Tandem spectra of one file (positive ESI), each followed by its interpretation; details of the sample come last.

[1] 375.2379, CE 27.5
intense (above 20% of base peak): m/z 177.1639 [C13H21+] / 85.0291 [C4H5O2+] / 213.1850 [C13H25O2+] / 69.0707 [C5H9+] / 195.1744 [C13H23O+] / 95.0861 [C7H11+] / 121.1015 [C9H13+] / 69.0343 [C4H5O+] / 81.0706 [C6H9+] / 97.0289 [C5H5O2+] / 107.0859 [C8H11+] / 85.0655 [C5H9O+] / 99.0810 [C6H11O+] / 137.1326 [C10H17+]
Call: The ion is C19H35O7+. Confidence 1.00.

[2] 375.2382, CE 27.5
intense (above 20% of base peak): m/z 177.1639 [C13H21+] / 121.1017 [C9H13+] / 95.0863 [C7H11+] / 93.0706 [C7H9+] / 195.1745 [C13H23O+] / 81.0708 [C6H9+] / 91.0548 [C7H7+] / 107.0863 [C8H11+] / 167.0710 [C9H11O3+] / 105.0704 [C8H9+] / 109.1015 [C8H13+] / 69.0706 [C5H9+] / 107.0495 [C7H7O+] / 137.0599 [C8H9O2+]
Call: Ion C19H35O7+, likely [M+H]+ of C19H34O7; structure open. Confidence 0.94.
Possible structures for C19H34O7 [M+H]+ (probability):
  Tsangane L 3-glucoside, CC1=C(CCC(C)O)C(C)(C)CC(OC2OC(CO)C(O)C(O)C2O)C1 (0.07)
  CC1=C(CCC(C)OC2OC(CO)C(O)C(O)C2O)C(C)(C)CC(O)C1 (0.06)
  none of these (0.87)

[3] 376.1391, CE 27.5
intense (above 20% of base peak): m/z 208.0969 [C11H14NO3+] / 191.0703 [C11H11O3+] / 376.1386 [C19H22NO7+ (precursor)] / 139.0390 [C7H7O3+]
moderate (5-20%): m/z 163.0755 [C10H11O2+] / 190.0864 [C11H12NO2+] / 163.0392 [C9H7O3+] / 214.1070 [C10H16NO4+] / 173.0600 [C11H9O2+] / 341.1018 [C19H17O6+ loss of H2O + NH3]
faint (below 5%): m/z 179.0703 [C10H11O3+] / 117.0700 [C9H9+] / 135.0805 / 121.0653
Call: Ion C19H22NO7+, likely [M+H]+ of C19H21NO7; structure open. Class: Flavonoids. Confidence 0.97.

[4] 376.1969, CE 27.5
intense (above 20% of base peak): m/z 214.1440 [C11H20NO3+] / 138.0916 [C8H12NO+] / 124.0760 [C7H10NO+]
moderate (5-20%): m/z 178.1230 [C11H16NO+] / 150.1281 [C10H16N+] / 196.1340 [C11H18NO2+]
faint (below 5%): m/z 85.0293 [C4H5O2+] / 97.0653 / 136.1123 / 123.0806 / 152.1072 / 69.0342 / 122.0967
Call: Ion C17H30NO8+, likely [M+H]+ of C17H29NO8; structure open. Confidence 0.95.

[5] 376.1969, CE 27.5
intense (above 20% of base peak): m/z 214.1439 [C11H20NO3+] / 124.0760 [C7H10NO+] / 138.0914 [C8H12NO+]
moderate (5-20%): m/z 178.1228 [C11H16NO+] / 150.1278 [C10H16N+] / 196.1333 [C11H18NO2+] / 85.0291 [C4H5O2+]
faint (below 5%): m/z 69.0343 / 97.0654 / 97.0292 / 376.1951 [C17H30NO8+ (precursor)] / 122.0966 / 215.1478 / 152.1072
Call: Ion C17H30NO8+, likely [M+H]+ of C17H29NO8; structure open. Confidence 0.95.

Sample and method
Organism listed for the study: Laurus nobilis
Acquired on: Q Exactive
Data set: Reference metabolome of Laurus nobilis, several tissues, redundant spectra removed
